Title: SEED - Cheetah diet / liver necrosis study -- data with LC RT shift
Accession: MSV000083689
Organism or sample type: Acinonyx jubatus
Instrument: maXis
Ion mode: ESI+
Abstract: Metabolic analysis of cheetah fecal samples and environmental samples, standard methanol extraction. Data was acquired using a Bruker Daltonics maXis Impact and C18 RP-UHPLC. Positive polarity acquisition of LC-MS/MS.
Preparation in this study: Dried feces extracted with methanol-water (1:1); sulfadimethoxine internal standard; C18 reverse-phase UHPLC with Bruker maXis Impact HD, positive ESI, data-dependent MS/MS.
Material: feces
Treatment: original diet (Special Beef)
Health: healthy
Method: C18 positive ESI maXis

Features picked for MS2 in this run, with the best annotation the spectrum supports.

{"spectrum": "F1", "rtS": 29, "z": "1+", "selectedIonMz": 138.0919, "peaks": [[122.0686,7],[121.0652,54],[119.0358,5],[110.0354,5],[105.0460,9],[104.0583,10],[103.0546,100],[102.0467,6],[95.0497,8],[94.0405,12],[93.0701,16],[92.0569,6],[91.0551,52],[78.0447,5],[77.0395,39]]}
Tyramine, C8H11NO, [M+H]+, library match (level 2). SMILES NCCc1ccc(O)cc1. Compound class: Benzenoids / Benzene and substituted derivatives.
Peaks:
77.0395 = C6H5+ phenyl
91.0551 = C7H7+ benzyl/tropylium
93.0701 = C7H9+ (loss of CH3NO)
95.0497 = C6H7O+ (loss of C2H5N)
103.0546 = C8H7+ (loss of H2O + NH3)
121.0652 = C8H9O+ (loss of NH3)

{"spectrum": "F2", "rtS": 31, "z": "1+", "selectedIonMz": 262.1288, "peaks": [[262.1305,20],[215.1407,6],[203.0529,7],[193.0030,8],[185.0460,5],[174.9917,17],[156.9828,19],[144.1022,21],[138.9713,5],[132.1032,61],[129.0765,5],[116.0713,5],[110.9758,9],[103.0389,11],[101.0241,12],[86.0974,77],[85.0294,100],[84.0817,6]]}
CAR 4:1;O2, C11H19NO6, [M+H]+; acylcarnitine by its class-specific fragments.
Peaks:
84.0817 = C5H10N+
85.0294 = C4H5O2+
86.0974 = C5H12N+
101.0241 = C4H5O3+
103.0389 = C4H7O3+
116.0713 = C5H10NO2+
144.1022 = C7H14NO2+
262.1305 = precursor

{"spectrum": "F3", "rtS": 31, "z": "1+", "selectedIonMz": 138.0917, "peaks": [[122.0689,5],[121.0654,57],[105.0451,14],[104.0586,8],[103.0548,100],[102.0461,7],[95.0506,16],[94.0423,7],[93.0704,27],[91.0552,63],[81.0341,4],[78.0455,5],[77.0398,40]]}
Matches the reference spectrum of Tyramine. Formula C8H11NO, ion [M+H]+, structure NCCc1ccc(O)cc1. (Benzene and substituted derivatives).
Peaks:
91.0552 = C7H7+ benzyl/tropylium
93.0704 = C7H9+ (loss of CH3NO)
103.0548 = C8H7+ (loss of H2O + NH3)
121.0654 = C8H9O+ (loss of NH3)

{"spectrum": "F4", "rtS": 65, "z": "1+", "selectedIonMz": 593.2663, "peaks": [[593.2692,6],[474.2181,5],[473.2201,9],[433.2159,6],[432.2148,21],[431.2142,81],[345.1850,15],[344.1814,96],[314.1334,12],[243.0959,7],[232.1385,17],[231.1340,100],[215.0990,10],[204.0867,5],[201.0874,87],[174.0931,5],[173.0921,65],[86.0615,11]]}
C24H41N4O13+; most likely C24H40N4O13 as [M+H]+. No structure assigned. Class: Carboxylic acids and derivatives.
Structure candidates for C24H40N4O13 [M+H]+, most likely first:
0.14 CC(C)C(NC(=O)C1CC(O)CN1C(=O)C1CC(O)CN1C(=O)C(N)COC1OC(CO)C(O)C(O)C1O)C(=O)O (in silico)
0.86 none of these
Peaks:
173.0921 = C7H13N2O3+
201.0874 = C8H13N2O4+
204.0867 = C8H14NO5+
215.0990 = C4H15N4O6+
231.1340 = C10H19N2O4+
344.1814 = C15H26N3O6+
431.2142 = C18H31N4O8+
474.2181 = C18H36NO13+
593.2692 = precursor

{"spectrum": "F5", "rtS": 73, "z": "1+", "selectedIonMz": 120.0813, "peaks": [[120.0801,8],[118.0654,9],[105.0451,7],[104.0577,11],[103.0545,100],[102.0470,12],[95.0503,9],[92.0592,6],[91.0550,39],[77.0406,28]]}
The ion is C8H10N+.
Peaks:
91.0550 = C7H7+ (loss of CH3N)
102.0470 = C8H6+•
103.0545 = C8H7+ (loss of NH3)
120.0801 = precursor

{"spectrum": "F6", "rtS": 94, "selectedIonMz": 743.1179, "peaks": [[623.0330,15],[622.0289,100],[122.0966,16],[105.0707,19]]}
Unknown.

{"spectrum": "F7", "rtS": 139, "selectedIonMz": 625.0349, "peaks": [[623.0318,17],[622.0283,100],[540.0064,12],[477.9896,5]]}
Unknown.

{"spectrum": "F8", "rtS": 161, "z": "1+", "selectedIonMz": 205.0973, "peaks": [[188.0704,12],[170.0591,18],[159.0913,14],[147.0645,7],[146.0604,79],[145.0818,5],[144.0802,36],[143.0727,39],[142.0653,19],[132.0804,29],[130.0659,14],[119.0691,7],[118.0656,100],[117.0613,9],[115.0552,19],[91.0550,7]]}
Level 2: Tryptophan | C11H12N2O2 | [M+H]+ | NC(Cc1c[nH]c2ccccc12)C(=O)O. (Organoheterocyclic compounds / Indoles and derivatives).
Peaks:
91.0550 = C7H7+
115.0552 = C9H7+ (loss of C2H6N2O2)
118.0656 = C8H8N+ from *c1c[nH]c2ccccc12
130.0659 = C9H8N+ indolylmethyl (quinolinium)
132.0804 = C9H10N+ from *Cc1c[nH]c2ccccc12
142.0653 = C10H8N+ (loss of CH5NO2)
143.0727 = C10H9N+•
144.0802 = C10H10N+ (loss of CH3NO2)
146.0604 = C9H8NO+ (loss of C2H5NO)
159.0913 = C10H11N2+ tryptophan immonium
188.0704 = C11H10NO2+ (loss of NH3)

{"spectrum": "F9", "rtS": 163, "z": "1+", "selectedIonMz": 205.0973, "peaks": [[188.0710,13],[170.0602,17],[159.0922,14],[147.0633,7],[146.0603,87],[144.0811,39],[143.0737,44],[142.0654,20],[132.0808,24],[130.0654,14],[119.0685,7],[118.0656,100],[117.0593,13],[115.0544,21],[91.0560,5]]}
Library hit: Tryptophan; C11H12N2O2; [M+H]+; NC(Cc1c[nH]c2ccccc12)C(=O)O. Belongs to Indoles and derivatives.
Peaks:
115.0544 = C9H7+ (loss of C2H6N2O2)
118.0656 = C8H8N+ from *c1c[nH]c2ccccc12
130.0654 = C9H8N+ indolylmethyl (quinolinium)
132.0808 = C9H10N+ from *Cc1c[nH]c2ccccc12
142.0654 = C10H8N+ (loss of CH5NO2)
143.0737 = C10H9N+•
144.0811 = C10H10N+ (loss of CH3NO2)
146.0603 = C9H8NO+ (loss of C2H5NO)
159.0922 = C10H11N2+ tryptophan immonium
170.0602 = C11H8NO+ (loss of H2O + NH3)
188.0710 = C11H10NO2+ (loss of NH3)

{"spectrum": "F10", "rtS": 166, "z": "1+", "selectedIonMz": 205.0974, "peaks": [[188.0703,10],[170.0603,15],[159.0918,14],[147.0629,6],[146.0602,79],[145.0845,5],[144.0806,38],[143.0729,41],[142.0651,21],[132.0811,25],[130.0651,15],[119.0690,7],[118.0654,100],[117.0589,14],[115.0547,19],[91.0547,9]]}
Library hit: Tryptophan; C11H12N2O2; [M+H]+; c1cccc2[nH]cc(CC(N)C(=O)O)c12. (Organoheterocyclic compounds / Indoles and derivatives).
Peaks:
91.0547 = C7H7+
115.0547 = C9H7+ (loss of C2H6N2O2)
118.0654 = C8H8N+ from *c1c[nH]c2ccccc12
130.0651 = C9H8N+ indolylmethyl (quinolinium)
132.0811 = C9H10N+ from *Cc1c[nH]c2ccccc12
142.0651 = C10H8N+ (loss of CH5NO2)
143.0729 = C10H9N+•
144.0806 = C10H10N+ (loss of CH3NO2)
146.0602 = C9H8NO+ (loss of C2H5NO)
159.0918 = C10H11N2+ tryptophan immonium
170.0603 = C11H8NO+ (loss of H2O + NH3)
188.0703 = C11H10NO2+ (loss of NH3)

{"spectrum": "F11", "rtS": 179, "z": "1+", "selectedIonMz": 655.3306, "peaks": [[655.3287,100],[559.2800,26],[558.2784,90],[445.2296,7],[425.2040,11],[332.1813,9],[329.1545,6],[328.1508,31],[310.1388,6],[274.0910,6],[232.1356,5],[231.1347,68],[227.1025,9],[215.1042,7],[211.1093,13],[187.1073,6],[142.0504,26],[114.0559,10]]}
C29H47N6O11+; most likely C29H46N6O11 as [M+H]+. No structure assigned. Class: Carboxylic acids and derivatives.
Structure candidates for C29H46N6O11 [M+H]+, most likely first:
0.16 CC(C)C(NC(=O)C1CC(O)CN1C(=O)C(NC(=O)C1CC(O)CN1C(=O)C1CC(O)CN1C(=O)C1CCCN1)C(C)O)C(=O)O (in silico)
0.84 none of these
Peaks:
114.0559 = C5H8NO2+
142.0504 = C6H8NO3+
187.1073 = C8H15N2O3+
215.1042 = C10H11N6+
227.1025 = C10H15N2O4+
231.1347 = C10H19N2O4+
328.1508 = C14H22N3O6+
332.1813 = C14H26N3O6+
445.2296 = C19H33N4O8+
558.2784 = C24H40N5O10+ (loss of C5H7NO)
655.3287 = precursor

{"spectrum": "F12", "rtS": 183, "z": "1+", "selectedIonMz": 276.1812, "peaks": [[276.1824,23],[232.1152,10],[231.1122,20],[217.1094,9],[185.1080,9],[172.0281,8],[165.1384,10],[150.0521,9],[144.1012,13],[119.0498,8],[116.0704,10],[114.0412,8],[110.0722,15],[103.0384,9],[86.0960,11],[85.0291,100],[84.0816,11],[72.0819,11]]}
[M+H]+ of CAR 6:0;O, C13H25NO5 (rule-based lipid annotation).
Peaks:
84.0816 = C5H10N+
85.0291 = C4H5O2+
86.0960 = C5H12N+
103.0384 = C4H7O3+
116.0704 = C5H10NO2+
119.0498 = C8H7O+
144.1012 = C7H14NO2+
276.1824 = precursor

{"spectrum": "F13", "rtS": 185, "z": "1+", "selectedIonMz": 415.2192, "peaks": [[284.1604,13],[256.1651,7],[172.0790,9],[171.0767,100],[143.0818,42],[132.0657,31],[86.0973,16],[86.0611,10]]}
C18H31N4O7+; most likely C18H30N4O7 as [M+H]+. No structure assigned. Class: Carboxylic acids and derivatives.
Structure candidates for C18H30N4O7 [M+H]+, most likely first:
0.07 CC(C)CC(NC(=O)CNC(=O)C1CC(O)CN1)C(=O)N1CC(O)CC1C(=O)O (in silico)
0.03 CC(=O)NC(C)C(=O)NCC(=O)NC(CC(C)C)C(=O)N1CC(O)CC1C(=O)O (in silico)
0.90 none of these
Peaks:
86.0611 = C4H8NO+
86.0973 = C5H12N+
132.0657 = C5H10NO3+
143.0818 = C6H11N2O2+
171.0767 = C7H11N2O3+
256.1651 = C12H22N3O3+
284.1604 = C13H22N3O4+

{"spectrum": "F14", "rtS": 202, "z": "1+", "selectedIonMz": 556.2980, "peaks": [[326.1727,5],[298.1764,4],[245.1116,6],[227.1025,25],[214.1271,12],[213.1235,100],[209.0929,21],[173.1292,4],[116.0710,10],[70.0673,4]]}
C25H42N5O9+; most likely C25H41N5O9 as [M+H]+. No structure assigned.
Structure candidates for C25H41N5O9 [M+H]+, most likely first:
0.21 CC(=O)NC(C(=O)NC(C(=O)NC(C(=O)N1CCCC1C(=O)N1CCCC1C(=O)O)C(C)C)C(C)O)C(C)O (in silico)
0.79 none of these
Peaks:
116.0710 = C5H10NO2+
173.1292 = C8H17N2O2+
209.0929 = C10H13N2O3+
213.1235 = C10H17N2O3+
227.1025 = C10H15N2O4+
298.1764 = C14H24N3O4+

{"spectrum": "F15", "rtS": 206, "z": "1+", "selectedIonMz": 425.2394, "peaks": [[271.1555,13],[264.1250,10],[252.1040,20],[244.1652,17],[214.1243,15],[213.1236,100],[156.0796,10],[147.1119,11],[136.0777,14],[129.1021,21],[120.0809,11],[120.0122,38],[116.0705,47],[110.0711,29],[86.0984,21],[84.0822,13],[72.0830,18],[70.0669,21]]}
The ion is C20H33N4O6+.
Peaks:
110.0711 = C5H8N3+
116.0705 = C5H10NO2+
120.0809 = C8H10N+
129.1021 = C6H13N2O+
213.1236 = C10H17N2O3+
244.1652 = C11H22N3O3+

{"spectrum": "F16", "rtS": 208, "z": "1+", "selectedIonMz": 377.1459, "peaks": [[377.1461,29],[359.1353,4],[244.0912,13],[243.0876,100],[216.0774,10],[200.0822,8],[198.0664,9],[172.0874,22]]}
Riboflavin, C17H20N4O6, [M+H]+, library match (level 2). SMILES Cc1cc2nc3c(=O)[nH]c(=O)nc-3n(CC(O)C(O)C(O)CO)c2cc1C. Class: Pteridines and derivatives.
Peaks:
172.0874 = C10H10N3+
198.0664 = C11H8N3O+
200.0822 = C11H10N3O+
359.1353 = C17H19N4O5+ (loss of H2O)
377.1461 = precursor

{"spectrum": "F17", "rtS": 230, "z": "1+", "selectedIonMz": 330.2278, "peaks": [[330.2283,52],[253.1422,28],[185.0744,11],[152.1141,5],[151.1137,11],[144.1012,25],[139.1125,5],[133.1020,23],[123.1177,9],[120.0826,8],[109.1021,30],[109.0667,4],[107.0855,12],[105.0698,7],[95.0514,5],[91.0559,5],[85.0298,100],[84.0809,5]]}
Fragments are those of a acylcarnitine. Mass fits CAR 10:1;O, C17H31NO5, as [M+H]+.
Peaks:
84.0809 = C5H10N+
105.0698 = C8H9+
107.0855 = C8H11+
109.1021 = C8H13+
123.1177 = C9H15+
133.1020 = C10H13+
139.1125 = C9H15O+
144.1012 = C7H14NO2+
330.2283 = precursor

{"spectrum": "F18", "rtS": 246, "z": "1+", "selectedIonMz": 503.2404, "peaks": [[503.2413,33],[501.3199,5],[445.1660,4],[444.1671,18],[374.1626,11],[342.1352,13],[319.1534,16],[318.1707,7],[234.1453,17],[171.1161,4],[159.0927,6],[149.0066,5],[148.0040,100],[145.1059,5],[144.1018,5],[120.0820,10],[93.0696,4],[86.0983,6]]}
C21H40N2NaO8S+; most likely C21H40N2O8S as [M+Na]+. No structure assigned. Class: Fatty Acyls.
Structure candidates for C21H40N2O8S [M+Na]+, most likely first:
0.22 C[N+](C)(C)CC(CC(=O)[O-])OC(=O)CCCCCCCCCCC(=O)NCCS(=O)(=O)O (in silico)
0.78 none of these
Peaks:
93.0696 = C7H9+
120.0820 = C8H10N+
144.1018 = C7H14NO2+
159.0927 = C10H11N2+
342.1352 = C14H25NNaO5S+
444.1671 = C18H31NNaO8S+ (loss of C3H9N)
503.2413 = precursor

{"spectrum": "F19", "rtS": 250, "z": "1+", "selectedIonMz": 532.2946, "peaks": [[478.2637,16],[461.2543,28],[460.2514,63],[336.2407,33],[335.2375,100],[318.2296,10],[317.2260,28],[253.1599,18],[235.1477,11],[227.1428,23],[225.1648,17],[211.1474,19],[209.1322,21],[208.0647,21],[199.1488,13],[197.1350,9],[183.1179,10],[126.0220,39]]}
C26H46NO8S+; most likely C26H45NO8S as [M+H]+. No structure assigned. Class: Steroids and steroid derivatives.
Structure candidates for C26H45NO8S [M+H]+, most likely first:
0.04 CC(CCC(=O)NCCS(=O)(=O)O)C1CCC2(O)C3C(O)CC4CC(O)CC(O)C4(C)C3CCC12C
0.03 CC(CCC(=O)NCCS(=O)(=O)O)C1CCC2C3C(O)C(O)C4CC(O)CCC4(C)C3CC(O)C12C (in silico)
0.03 CC(CCC(=O)NCCS(=O)(=O)O)C1CCC2C3C(O)CC4CC(O)CC(O)C4(C)C3CC(O)C12C (in silico)
0.90 none of these
Peaks:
126.0220 = C2H8NO3S+
183.1179 = C14H15+
199.1488 = C15H19+
208.0647 = C7H14NO4S+
209.1322 = C16H17+
225.1648 = C17H21+
227.1428 = C16H19O+
235.1477 = C18H19+
253.1599 = C18H21O+
317.2260 = C24H29+
335.2375 = C24H31O+
460.2514 = C26H38NO4S+ (loss of H8O4)
478.2637 = C26H40NO5S+ (loss of 3 H2O)

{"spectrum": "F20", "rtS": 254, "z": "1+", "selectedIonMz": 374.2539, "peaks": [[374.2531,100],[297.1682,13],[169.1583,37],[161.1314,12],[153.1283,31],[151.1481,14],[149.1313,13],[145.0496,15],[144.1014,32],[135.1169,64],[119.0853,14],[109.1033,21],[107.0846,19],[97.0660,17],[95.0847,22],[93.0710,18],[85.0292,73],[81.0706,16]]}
acylcarnitine; CAR 12:1;O2; C19H35NO6; [M+H]+.
Peaks:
81.0706 = C6H9+
85.0292 = C4H5O2+
93.0710 = C7H9+
97.0660 = C6H9O+
119.0853 = C9H11+
135.1169 = C10H15+
144.1014 = C7H14NO2+
145.0496 = C6H9O4+
151.1481 = C11H19+
153.1283 = C10H17O+
169.1583 = C11H21O+
374.2531 = precursor
